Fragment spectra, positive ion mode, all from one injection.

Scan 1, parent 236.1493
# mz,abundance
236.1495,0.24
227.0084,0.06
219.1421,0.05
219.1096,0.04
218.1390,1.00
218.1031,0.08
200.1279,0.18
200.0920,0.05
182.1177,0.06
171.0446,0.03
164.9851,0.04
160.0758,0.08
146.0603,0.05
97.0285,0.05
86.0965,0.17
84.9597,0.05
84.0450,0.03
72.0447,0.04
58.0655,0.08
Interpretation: Assigned ions: 218.1390 C10H20NO4+, 200.1279 C10H18NO3+. Ion C10H22NO5+, likely [M+H]+ of C10H21NO5; structure open. Confidence 0.98. RT 0.4 min.

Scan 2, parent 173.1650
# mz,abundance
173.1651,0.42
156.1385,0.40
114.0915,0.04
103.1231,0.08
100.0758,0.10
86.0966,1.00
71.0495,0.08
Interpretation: Fragment formulas: 156.1385 C9H18NO+, 100.0758 C5H10NO+, 86.0966 C5H12N+. Ion C9H21N2O+, likely [M+H]+ of C9H20N2O; structure open. Class: Carboximidic acids and derivatives. Confidence 0.99. RT 0.5 min.
Candidates for C9H20N2O [M+H]+, with the chance of each: 0.11 N-(5-aminopentyl)butanamide, CCCC(=O)NCCCCCN (in silico); 0.05 N-(5-aminopentyl)-2-methylpropanamide, CC(C)C(=O)NCCCCCN; 0.84 other

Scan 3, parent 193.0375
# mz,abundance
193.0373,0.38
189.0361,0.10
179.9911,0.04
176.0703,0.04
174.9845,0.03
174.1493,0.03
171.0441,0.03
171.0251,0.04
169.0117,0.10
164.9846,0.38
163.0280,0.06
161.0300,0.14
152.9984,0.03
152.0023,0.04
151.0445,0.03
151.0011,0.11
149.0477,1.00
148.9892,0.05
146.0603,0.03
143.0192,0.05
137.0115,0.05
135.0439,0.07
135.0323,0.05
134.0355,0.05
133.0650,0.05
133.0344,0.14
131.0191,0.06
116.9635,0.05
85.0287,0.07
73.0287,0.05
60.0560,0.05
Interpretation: Ion C7H10KN2O2+, likely [M+K]+ of C7H10N2O2; structure open. Another ion of the same compound would help confirm this. Confidence 0.92. RT 0.3 min.

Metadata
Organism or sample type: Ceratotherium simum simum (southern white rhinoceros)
MS platform: Q Exactive
Sample: health: healthy; material: feces; extract: methanol-water (1:1); sex: female; method: C18 reverse phase, positive ESI, Q Exactive
Title: SD Zoo - Rhino fecal samples 2019
